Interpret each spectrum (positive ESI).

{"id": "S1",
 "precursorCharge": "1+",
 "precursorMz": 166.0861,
 "peaks": [[91.0557, 4], [93.0715, 3], [103.0554, 75, "C8H7+ loss of CH5NO2"], [104.0580, 12], [107.0497, 3, "C7H7O+ loss of C2H5NO"], [118.0654, 5, "C8H8N+ loss of CH4O2"], [119.0729, 3], [120.0817, 100, "C8H10N+ phenylalanine immonium"], [121.0846, 9]]}
Call: Putatively Phenylalanine (C9H11NO2, [M+H]+): NC(Cc1ccccc1)C(=O)O. Observed at 0.5 min.

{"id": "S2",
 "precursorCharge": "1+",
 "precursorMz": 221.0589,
 "peaks": [[107.0623, 34], [108.0694, 73, "C6H8N2+•"], [158.0690, 8], [159.0828, 12], [169.0647, 10], [170.0709, 12, "C10H8N3+ loss of H2ClN"], [185.0827, 100, "C10H9N4+ loss of HCl"], [186.0895, 80, "C10H10N4+•"], [187.0960, 13], [221.0608, 26, "C10H10ClN4+ precursor"]]}
Call: Ion C10H10ClN4+, likely [M+H]+ of C10H9ClN4; structure open. Confidence 0.90. Observed at 1.1 min.
Ranked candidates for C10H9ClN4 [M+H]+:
- 4-N-(6-chloropyridazin-3-yl)benzene-1,4-diamine, Nc1ccc(Nc2ccc(Cl)nn2)cc1 0.28
- 4-N-(5-chloropyrimidin-2-yl)benzene-1,4-diamine, Nc1ccc(Nc2ncc(Cl)cn2)cc1 0.04
- Nc1ccc(Nc2nccc(Cl)n2)cc1 (in silico) 0.03
- not listed 0.65

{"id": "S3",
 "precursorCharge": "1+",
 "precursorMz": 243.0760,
 "peaks": [[142.0653, 9, "C10H8N+ loss of C3H3NO3"], [169.0526, 9], [170.0629, 48], [171.0871, 7], [175.1300, 8], [197.0712, 100, "C12H9N2O+ loss of CH2O2"], [198.0727, 9], [215.0820, 52, "C12H11N2O2+ loss of CO"], [216.0824, 8], [225.0705, 11]]}
Call: Ion C13H11N2O3+, likely [M+H]+ of C13H10N2O3; structure open. Confidence 0.94. Observed at 2.7 min.
Ranked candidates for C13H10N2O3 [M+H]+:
- Cc1nc(C(=O)O)cc2c1[nH]c1ccc(O)cc12 (in silico) 0.08
- 5-(6-hydroxy-1H-indol-3-yl)-1H-pyrrole-2-carboxylic acid, O=C(O)c1ccc(-c2c[nH]c3cc(O)ccc23)[nH]1 0.04
- Cc1nc(C(=O)O)cc2c1[nH]c1cc(O)ccc12 (in silico) 0.03
- 5-(4-hydroxy-1H-indol-3-yl)-1H-pyrrole-2-carboxylic acid, O=C(O)c1ccc(-c2c[nH]c3cccc(O)c23)[nH]1 0.03
- not listed 0.82

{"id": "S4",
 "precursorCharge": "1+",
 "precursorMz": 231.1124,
 "peaks": [[130.0654, 27, "C9H8N+ loss of C4H7NO2"], [143.0736, 56, "C10H9N+•"], [154.0648, 18, "C11H8N+ loss of C2H7NO2"], [156.0796, 12], [157.0862, 24], [158.0964, 100, "C11H12N+ loss of C2H3NO2"], [159.1013, 11], [168.0822, 47, "C12H10N+ loss of CH5NO2"], [169.0818, 12], [188.0701, 15]]}
Call: Level 3: C13H14N2O2 | [M+H]+ | Tetrahydroharman-3-carboxylic acid or isomer | CC1NC(C(=O)O)Cc2c1[nH]c1ccccc21. Observed at 2.7 min.

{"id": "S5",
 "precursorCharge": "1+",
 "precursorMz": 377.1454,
 "peaks": [[172.0853, 22], [198.0671, 6, "C11H8N3O+ loss of C6H13NO5"], [200.0816, 6, "C11H10N3O+ loss of C6H11NO5"], [213.0942, 4], [216.0762, 15], [243.0876, 100], [244.0893, 12], [359.1408, 6], [375.1616, 4], [377.1462, 43, "C17H21N4O6+ precursor"]]}
Call: [M+H]+ of C17H20N4O6. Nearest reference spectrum Riboflavin, Cc1cc2nc3c(=O)[nH]c(=O)nc-3n(CC(O)C(O)C(O)CO)c2cc1C; the fit is partial, so an isomer is as likely. Observed at 3.2 min.

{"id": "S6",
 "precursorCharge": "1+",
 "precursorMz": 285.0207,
 "peaks": [[92.0506, 15, "C6H6N+ loss of C4H4ClN3O2S"], [93.0548, 3], [108.0454, 91, "C6H6NO+ loss of C4H4ClN3OS"], [109.0479, 4], [110.0622, 3], [130.0165, 13, "C4H5ClN3+ loss of C6H5NO2S"], [132.0116, 6], [156.0115, 100, "C6H6NO2S+ loss of C4H4ClN3"], [157.0135, 11], [158.0087, 4]]}
Call: [M+H]+ of Sulfachloropyridazine (C10H9ClN4O2S); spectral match. Nc1ccc(S(=O)(=O)Nc2ccc(Cl)nn2)cc1 The spectrum does not separate it from Sulfaclozine (Nc1ccc(S(=O)(=O)Nc2cncc(Cl)n2)cc1). Observed at 3.6 min.

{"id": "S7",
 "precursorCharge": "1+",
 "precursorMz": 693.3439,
 "peaks": [[187.1078, 29, "C8H15N2O3+"], [215.1034, 39], [272.1218, 15, "C6H18N5O7+"], [279.1337, 100, "C14H19N2O4+"], [280.1330, 14, "C18H18NO2+"], [298.1387, 73], [298.1893, 10], [316.1483, 31], [397.2059, 24], [415.2160, 11]]}
Call: Ion C32H49N6O11+, likely [M+H]+ of C32H48N6O11; structure open. Class: Polypeptides. Confidence 0.93. Observed at 3.9 min.
Ranked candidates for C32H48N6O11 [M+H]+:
- CC(C)C(NC(=O)C(N)CC(=O)O)C(=O)NC(C(=O)NC(C(=O)N1CCCC1C(=O)NC(Cc1ccc(O)cc1)C(=O)O)C(C)C)C(C)O (in silico) 0.20
- not listed 0.80

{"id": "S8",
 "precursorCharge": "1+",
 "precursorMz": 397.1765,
 "peaks": [[117.0697, 6, "C9H9+"], [118.0661, 17, "C8H8N+"], [144.0807, 7, "C10H10N+"], [146.0968, 5, "C10H12N+"], [164.0707, 16, "C9H10NO2+"], [190.0867, 83, "C11H12NO2+"], [191.0896, 9], [351.1706, 100, "C21H23N2O3+ loss of CH2O2"], [352.1729, 20], [397.1748, 6, "C22H25N2O5+ precursor"]]}
Call: Neutral formula C22H24N2O5 ([M+H]+); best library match Benazeprilat, SMILES O=C(O)CN1C(=O)C(NC(CCc2ccccc2)C(=O)O)CCc2ccccc21. Observed at 4.4 min.

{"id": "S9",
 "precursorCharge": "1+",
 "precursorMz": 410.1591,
 "peaks": [[242.0820, 4, "C14H12NO3+ loss of C9H12O3"], [254.0816, 6, "C15H12NO3+ loss of C8H12O3"], [267.0942, 4], [272.0909, 13, "C15H14NO4+ loss of C8H10O2"], [273.0960, 9], [285.0988, 14, "C16H15NO4+•"], [374.1393, 9, "C23H20NO4+ loss of 2 H2O"], [392.1488, 31, "C23H22NO5+ loss of H2O"], [393.1518, 7], [410.1599, 100, "C23H24NO6+ precursor"]]}
Call: Ion C23H24NO6+, likely [M+H]+ of C23H23NO6; structure open. Confidence 0.93. Observed at 4.4 min.

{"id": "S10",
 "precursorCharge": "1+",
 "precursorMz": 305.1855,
 "peaks": [[108.0823, 15], [110.0962, 10, "C7H12N+ loss of C10H13NO3"], [121.0877, 10, "C8H11N+•"], [122.0958, 9, "C8H12N+ loss of C9H13NO3"], [124.0761, 21, "C7H10NO+ loss of C10H15NO2"], [138.0920, 20, "C8H12NO+ loss of C9H13NO2"], [166.0867, 19, "C9H12NO2+ loss of C8H13NO"], [180.1011, 100, "C10H14NO2+ loss of C7H11NO"], [181.1044, 15], [245.1635, 21, "C15H21N2O+ loss of C2H4O2"]]}
Call: The ion is C17H25N2O3+. Confidence 0.98. Observed at 4.7 min.

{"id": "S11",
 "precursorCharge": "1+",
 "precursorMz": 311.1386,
 "peaks": [[131.0715, 12, "C6H11O3+ loss of C12H8N2"], [209.1133, 12], [223.0859, 24, "C14H11N2O+ loss of C4H8O2"], [236.0916, 12], [237.1039, 46, "C15H13N2O+ loss of C3H6O2"], [238.1101, 16], [251.1187, 51, "C16H15N2O+ loss of C2H4O2"], [296.1152, 100, "C17H16N2O3+•"], [297.1179, 30], [311.1372, 57, "C18H19N2O3+ precursor"]]}
Call: Ion C18H19N2O3+, likely [M+H]+ of C18H18N2O3; structure open. Confidence 0.97. Observed at 4.9 min.
Ranked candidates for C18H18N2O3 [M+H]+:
- Orantinib, Cc1[nH]c(C=C2C(O)=Nc3ccccc32)c(C)c1CCC(=O)O 0.26
- not listed 0.74

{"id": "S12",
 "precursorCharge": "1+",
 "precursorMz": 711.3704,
 "peaks": [[120.0822, 41, "C8H10N+"], [207.1151, 17], [217.1193, 100], [218.1198, 24], [233.1658, 46, "C14H21N2O+"], [261.1600, 58, "C15H21N2O2+"], [330.1804, 45], [348.1932, 37, "C18H26N3O4+"], [349.1970, 17], [477.2433, 15]]}
Call: Ion C36H51N6O9+, likely [M+H]+ of C36H50N6O9; structure open. Confidence 0.91. Observed at 4.9 min.

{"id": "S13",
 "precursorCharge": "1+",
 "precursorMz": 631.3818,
 "peaks": [[173.1320, 33, "C13H17+"], [187.1485, 66, "C14H19+"], [199.1476, 36, "C15H19+"], [201.1630, 53, "C15H21+"], [203.1434, 43, "C14H19O+"], [213.1623, 49], [219.1731, 33], [405.3142, 100, "C29H41O+"], [406.3174, 44], [407.3253, 39]]}
Call: The ion is C36H55O9+. Confidence 0.97. Observed at 5.0 min.

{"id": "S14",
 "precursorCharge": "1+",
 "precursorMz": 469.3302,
 "peaks": [[119.0869, 57, "C9H11+"], [133.1001, 56], [147.1170, 50, "C11H15+"], [173.1327, 68, "C13H17+"], [187.1474, 85, "C14H19+"], [199.1475, 68, "C15H19+"], [201.1651, 100, "C15H21+"], [211.1493, 71, "C16H19+"], [213.1638, 82, "C16H21+"], [405.3132, 65, "C29H41O+ loss of CH2O2 + H2O"]]}
Call: The ion is C30H45O4+. Confidence 1.00. Observed at 5.0 min.
Ranked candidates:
- Quillaic acid, CC1(C)CCC2(C(=O)O)C(O)CC3(C)C(=CCC4C5(C)CCC(O)C(C)(C=O)C5CCC43C)C2C1 as [M+H-H2O]+ 0.28
- Liquidambaric lactone, CC1(C)CCC23CCC4(C)C5(C)CCC6C(C)(C)C(=O)CCC6(C)C5C5OC5C4(OC2=O)C3C1 as [M+H]+ 0.06
- not listed 0.66

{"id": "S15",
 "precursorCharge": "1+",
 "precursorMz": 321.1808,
 "peaks": [[108.0819, 67, "C7H10N+"], [109.0847, 11], [122.0968, 10, "C8H12N+ loss of C9H13NO4"], [126.0923, 26, "C7H12NO+ loss of C10H13NO3"], [136.0761, 100, "C8H10NO+ loss of C9H15NO3"], [150.0916, 89, "C9H12NO+ loss of C8H13NO3"], [151.0949, 12], [168.1019, 68, "C9H14NO2+ loss of C8H11NO2"], [178.0858, 25, "C10H12NO2+ loss of C7H13NO2"], [196.0976, 14, "C10H14NO3+ loss of C7H11NO"]]}
Call: The ion is C17H25N2O4+. Confidence 1.00. Observed at 5.1 min.

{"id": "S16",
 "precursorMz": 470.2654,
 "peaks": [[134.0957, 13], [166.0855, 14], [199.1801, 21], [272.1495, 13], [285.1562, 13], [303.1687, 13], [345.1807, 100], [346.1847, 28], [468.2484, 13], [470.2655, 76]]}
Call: Not annotated. Observed at 5.2 min.

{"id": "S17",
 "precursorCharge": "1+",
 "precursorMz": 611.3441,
 "peaks": [[180.1006, 8], [301.1547, 15, "C17H21N2O3+"], [343.1652, 22, "C19H23N2O4+"], [344.1718, 40, "C16H26NO7+"], [345.1757, 11], [468.2485, 100, "C26H34N3O5+ loss of C7H13NO2"], [469.2510, 46], [593.3332, 51, "C33H45N4O6+ loss of H2O"], [594.3338, 26], [595.3395, 7]]}
Call: Ion C33H47N4O7+, likely [M+H]+ of C33H46N4O7; structure open. Class: Tetrapyrroles and derivatives. Confidence 0.98. Observed at 5.2 min.
Ranked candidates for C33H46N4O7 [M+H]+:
- CCC1C(C=C2NC(Cc3[nH]c(CC4NC(=O)C(C(C)O)=C4C)c(C)c3CCC(=O)O)=C(CCC(=O)O)C2C)NC(=O)C1C 0.06
- CC=C1C(O)NC(Cc2[nH]c(C=c3[nH]c(=C(O)C4NC(=O)C(C)C4CC)c(C)c3CCC(=O)O)c(CCC(=O)O)c2C)C1C 0.06
- not listed 0.88

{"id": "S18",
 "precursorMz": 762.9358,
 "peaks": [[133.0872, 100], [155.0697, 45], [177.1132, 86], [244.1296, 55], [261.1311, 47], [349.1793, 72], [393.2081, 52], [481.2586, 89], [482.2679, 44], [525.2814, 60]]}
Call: Unassigned. Observed at 5.2 min.

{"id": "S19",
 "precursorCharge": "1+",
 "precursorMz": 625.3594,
 "peaks": [[301.1547, 14, "C17H21N2O3+"], [329.1469, 10, "C13H21N4O6+"], [343.1643, 19], [344.1727, 41, "C16H26NO7+"], [466.2319, 14, "C26H32N3O5+ loss of C8H17NO2"], [468.2487, 100, "C26H34N3O5+ loss of C8H15NO2"], [469.2515, 35], [593.3333, 62, "C33H45N4O6+ loss of CH4O"], [594.3345, 33], [622.0295, 19]]}
Call: Ion C34H49N4O7+, likely [M+H]+ of C34H48N4O7; structure open. Confidence 0.94. Observed at 5.3 min.

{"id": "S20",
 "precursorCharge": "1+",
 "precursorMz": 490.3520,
 "peaks": [[121.0638, 13], [161.1329, 17, "C12H17+"], [255.2106, 24, "C19H27+"], [273.2209, 64, "C19H29O+"], [383.2931, 31, "C26H39O2+ loss of C3H9NO3"], [412.3187, 28], [413.3240, 15, "C24H45O5+ loss of C5H3N"], [430.3311, 100, "C27H44NO3+ loss of C2H4O2"], [431.3311, 27], [490.3526, 50, "C29H48NO5+ precursor"]]}
Call: Ion C29H48NO5+, likely [M+H]+ of C29H47NO5; structure open. Confidence 0.92. Observed at 6.1 min.
Ranked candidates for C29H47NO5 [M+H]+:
- CC(=O)OC1CC(CO)CNC12OC1CC3C4CCC5CC(O)CCC5(C)C4CCC3(C)C1C2C (in silico) 0.15
- CC(=O)OC1CCC2(C)C(CCC3C2CCC2(C)C3CC3OC4(NCC(CO)CC4O)C(C)C32)C1 (in silico) 0.03
- not listed 0.82

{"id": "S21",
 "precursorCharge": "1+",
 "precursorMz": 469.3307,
 "peaks": [[119.0865, 60, "C9H11+"], [145.1027, 47], [159.1167, 52, "C12H15+"], [187.1481, 100, "C14H19+"], [199.1470, 71], [201.1644, 91, "C15H21+"], [203.1420, 55, "C14H19O+"], [213.1631, 45, "C16H21+"], [219.1753, 62, "C15H23O+"], [405.3153, 52, "C29H41O+ loss of CH2O2 + H2O"]]}
Call: The ion is C30H45O4+. Class: Prenol lipids. Confidence 1.00. Observed at 6.6 min.

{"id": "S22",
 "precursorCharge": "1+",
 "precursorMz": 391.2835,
 "peaks": [[133.1024, 20, "C10H13+"], [147.1172, 35, "C11H15+"], [159.1167, 24, "C12H15+"], [201.1640, 32, "C15H21+ loss of C9H18O4"], [213.1621, 29], [215.1795, 100, "C16H23+ loss of C8H16O4"], [309.2582, 37, "C23H33+ loss of CH6O4"], [327.2672, 97, "C23H35O+ loss of CH2O2 + H2O"], [337.2526, 22, "C24H33O+ loss of 3 H2O"], [355.2628, 43, "C24H35O2+ loss of 2 H2O"]]}
Call: C24H38O4, seen as [M+H]+. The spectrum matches 12-Ketolithocholic acid, CC(CCC(=O)O)C1CCC2C3CCC4CC(O)CCC4(C)C3CC(=O)C12C (MSI level 2). Observed at 7.4 min.

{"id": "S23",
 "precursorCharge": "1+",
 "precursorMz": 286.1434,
 "peaks": [[115.0550, 37, "C9H7+ loss of C8H13NO3"], [135.0452, 29, "C8H7O2+ loss of C9H13NO"], [143.0490, 23, "C10H7O+ loss of C7H13NO2"], [144.0548, 6], [159.0438, 10, "C10H7O2+ loss of C7H13NO"], [171.0441, 31, "C11H7O2+ loss of C6H13NO"], [173.0606, 11, "C11H9O2+ loss of C6H11NO"], [201.0554, 100, "C12H9O3+ loss of C5H11N"], [202.0587, 13], [286.1431, 16, "C17H20NO3+ precursor"]]}
Call: Formula C17H19NO3, ion [M+H]+. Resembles Piperine (O=C(C=CC=Cc1ccc2c(c1)OCO2)N1CCCCC1) but not peak for peak; possibly an isomer. Observed at 7.6 min.

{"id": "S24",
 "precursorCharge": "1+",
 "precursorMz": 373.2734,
 "peaks": [[105.0719, 39], [121.1018, 36, "C9H13+"], [133.1018, 48, "C10H13+"], [135.1169, 49, "C10H15+"], [147.1163, 68, "C11H15+"], [161.1326, 63, "C12H17+"], [175.1472, 31, "C13H19+ loss of C11H18O3"], [201.1645, 50, "C15H21+ loss of C9H16O3"], [261.1855, 61, "C17H25O2+ loss of C7H12O"], [357.2808, 100]]}
Call: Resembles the [M+H-H2O]+ spectrum of Isodeoxycholic acid (CC(CCC(=O)O)C1CCC2C3C(O)CC4CCCCC4(C)C3CC(O)C12C, m/z 375.2894); the precursor differs by -H2. That gives C24H37O3+. The scaffold is a hypothesis. Observed at 7.7 min.

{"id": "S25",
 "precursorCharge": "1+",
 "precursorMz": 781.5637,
 "peaks": [[309.2585, 46, "C23H33+"], [310.2620, 21], [337.2544, 34, "C24H33O+"], [355.2647, 91, "C24H35O2+"], [356.2671, 18], [373.2754, 100, "C24H37O3+"], [374.2778, 33], [387.1933, 19], [388.1977, 15], [391.2858, 53, "C24H39O4+"]]}
Call: The ion is C48H77O8+. Confidence 1.00. Observed at 7.9 min.

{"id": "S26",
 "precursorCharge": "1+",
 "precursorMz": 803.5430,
 "peaks": [[409.1760, 4], [411.2496, 26, "C24H36NaO4+"], [412.2543, 11], [413.2667, 100], [414.2690, 33], [415.2728, 6], [431.2784, 2], [432.2740, 2], [437.1950, 3]]}
Call: The ion is C48H76NaO8+. Confidence 1.00. Observed at 8.0 min.

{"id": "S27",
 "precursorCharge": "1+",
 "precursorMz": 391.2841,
 "peaks": [[145.1016, 95, "C11H13+"], [147.1176, 79, "C11H15+"], [159.1172, 32, "C12H15+"], [161.1327, 32, "C12H17+"], [199.1479, 50, "C15H19+ loss of C9H20O4"], [213.1642, 33, "C16H21+ loss of C8H18O4"], [215.1803, 27, "C16H23+ loss of C8H16O4"], [309.2576, 100, "C23H33+ loss of CH6O4"], [325.2515, 79], [355.2619, 53, "C24H35O2+ loss of 2 H2O"]]}
Call: Tentative: 12-Ketolithocholic acid (C24H38O4, [M+H]+), CC(CCC(=O)O)C1CCC2C3CCC4CC(O)CCC4(C)C3CC(=O)C12C, or a close isomer. Observed at 8.0 min.

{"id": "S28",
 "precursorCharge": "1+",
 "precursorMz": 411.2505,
 "peaks": [[103.0550, 10, "C8H7+"], [107.0872, 43], [119.0869, 100, "C9H11+"], [133.0653, 16, "C9H9O+"], [135.0816, 27, "C9H11O+"], [161.1359, 18], [181.1014, 8, "C14H13+"], [295.1982, 9], [309.2598, 14, "C23H33+ loss of CH3NaO4"], [411.2504, 88, "C24H36NaO4+ precursor"]]}
Call: The ion is C24H36NaO4+. Class: Steroids and steroid derivatives. This ion alone may not settle the call. Confidence 0.94. Observed at 8.1 min.

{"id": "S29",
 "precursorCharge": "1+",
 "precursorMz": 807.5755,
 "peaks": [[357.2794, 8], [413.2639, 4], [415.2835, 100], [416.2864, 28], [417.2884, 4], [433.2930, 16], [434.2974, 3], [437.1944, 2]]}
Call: The ion is C48H80NaO8+. Confidence 0.97. Observed at 8.4 min.

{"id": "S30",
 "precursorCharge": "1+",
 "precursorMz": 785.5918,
 "peaks": [[215.1780, 4], [221.1526, 5, "C14H21O2+"], [243.2126, 4], [339.2698, 10, "C24H35O+"], [340.2730, 6], [355.2623, 10, "C24H35O2+"], [357.2794, 100, "C24H37O2+"], [358.2830, 24], [359.2849, 7], [373.2728, 7, "C24H37O3+"]]}
Call: The ion is C48H81O8+. Confidence 1.00. Observed at 8.5 min.
Ranked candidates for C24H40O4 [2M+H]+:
- Deoxycholic acid, CC(CCC(=O)O)C1CCC2C3CCC4CC(O)CCC4(C)C3CC(O)C12C 0.30
- ChenoDeoxyCholic acid, CC(CCC(=O)O)C1CCC2C3C(O)CC4CC(O)CCC4(C)C3CCC12C 0.13
- Hyodeoxycholic acid, CC(CCC(=O)O)C1CCC2C3CC(O)C4CC(O)CCC4(C)C3CCC12C 0.05
- CC(CCC(=O)O)C1CCC2C3CCC4CC(O)CCC4(C)C3C(O)CC12C 0.04
- 1beta,3alpha-Dihydroxy-5beta-cholan-24-oic Acid, CC(CCC(=O)O)C1CCC2C3CCC4CC(O)CC(O)C4(C)C3CCC12C 0.03
- not listed 0.45

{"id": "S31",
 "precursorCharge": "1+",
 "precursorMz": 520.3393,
 "peaks": [[104.1092, 13], [125.0011, 6, "C2H6O4P+"], [184.0736, 100, "C5H15NO4P+"], [185.0779, 9], [189.0543, 10], [243.1025, 4], [258.1058, 5], [502.3290, 3, "C26H49NO6P+ loss of H2O"], [503.3294, 4], [520.3373, 14, "C26H51NO7P+ precursor"]]}
Call: [M+H]+ of C26H50NO7P. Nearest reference: LPC 18:2; the fit is partial. Observed at 8.8 min.

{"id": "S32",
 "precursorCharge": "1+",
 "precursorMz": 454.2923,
 "peaks": [[95.0890, 7], [119.0882, 9], [155.0133, 16], [185.1303, 5], [239.2337, 6], [255.1515, 5], [282.2782, 25, "C18H36NO+ loss of C3H9O6P"], [313.2738, 100, "C19H37O3+ loss of C2H8NO4P"], [314.2743, 25], [341.1754, 6, "C14H30O7P+ loss of C7H15N"]]}
Call: Level 3: LPE 16:0 | C21H44NO7P | [M+H]+. Observed at 9.1 min.

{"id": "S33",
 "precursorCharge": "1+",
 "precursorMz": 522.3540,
 "peaks": [[104.1093, 11], [131.0501, 8, "C9H7O+"], [184.0724, 100, "C5H15NO4P+"], [189.0552, 50, "C11H9O3+"], [190.0576, 9], [243.1038, 14, "C15H15O3+"], [245.1467, 9], [261.1135, 11, "C15H17O4+"], [359.1255, 9], [522.3522, 17, "C26H53NO7P+ precursor"]]}
Call: The ion is C26H53NO7P+. Confidence 1.00. Observed at 9.6 min.

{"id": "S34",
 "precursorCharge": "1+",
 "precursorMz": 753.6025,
 "peaks": [[135.1175, 11, "C10H15+"], [149.1332, 15, "C11H17+"], [163.1487, 11, "C12H19+"], [177.1638, 9, "C13H21+"], [195.1377, 13, "C12H19O2+"], [209.1535, 10, "C13H21O2+"], [323.2731, 13, "C24H35+"], [341.2844, 18, "C24H37O+"], [359.2947, 100, "C24H39O2+"], [360.2978, 36]]}
Call: The ion is C48H81O6+. Confidence 1.00. Observed at 10.0 min.

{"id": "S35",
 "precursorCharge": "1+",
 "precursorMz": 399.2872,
 "peaks": [[107.0872, 57], [109.1026, 55], [121.1023, 60, "C9H13+"], [135.1176, 90, "C10H15+"], [147.1165, 62, "C11H15+"], [149.1330, 100, "C11H17+"], [163.1470, 53], [189.1623, 47], [323.2725, 60], [359.2942, 62]]}
Call: [M+Na]+, C24H40O3, CC(CCC(=O)O)C1CCC2C3CCC4CC(O)CCC4(C)C3CCC12C, Lithocholic acid [level 2]. Observed at 10.0 min.

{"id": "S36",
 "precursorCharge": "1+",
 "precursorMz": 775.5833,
 "peaks": [[195.1400, 4], [209.1547, 4, "C13H21O2+"], [323.2697, 4], [359.2924, 4, "C22H40NaO2+"], [397.2411, 6], [398.2341, 4], [399.2862, 100, "C24H40NaO3+"], [400.2895, 32], [771.4821, 6], [772.4928, 13]]}
Call: The ion is C48H80NaO6+. Confidence 1.00. Observed at 10.0 min.

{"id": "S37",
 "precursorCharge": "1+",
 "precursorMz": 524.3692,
 "peaks": [[104.1079, 24, "C5H14NO+"], [124.9988, 9], [155.0063, 14], [184.0723, 100, "C9H12O4+•"], [185.0744, 12], [341.3009, 46], [342.3059, 16], [354.2990, 16, "C21H40NO3+ loss of C5H15O4P"], [479.3420, 8], [524.3658, 22]]}
Call: Level 3: LPC 18:0 | C26H54NO7P | [M+H]+. Observed at 10.2 min.

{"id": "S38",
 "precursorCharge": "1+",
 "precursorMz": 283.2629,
 "peaks": [[95.0857, 31, "C7H11+ loss of C11H24O2"], [97.0652, 30, "C6H9O+ loss of C12H26O"], [107.0861, 76, "C8H11+ loss of C10H24O2"], [109.1018, 34, "C8H13+ loss of C10H22O2"], [121.1019, 58, "C9H13+ loss of C9H22O2"], [135.1171, 100, "C10H15+ loss of C8H20O2"], [139.1113, 31, "C9H15O+ loss of C9H20O"], [149.1329, 79, "C11H17+ loss of C7H18O2"], [153.1271, 32, "C10H17O+ loss of C8H18O"], [163.1492, 45]]}
Call: The ion is C18H35O2+. Confidence 1.00. Observed at 10.3 min.

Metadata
Sample origin: Homo sapiens
Instrument: maXis
Study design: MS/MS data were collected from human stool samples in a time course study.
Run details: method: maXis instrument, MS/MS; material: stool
Study: Human Stool Study from Human Stool
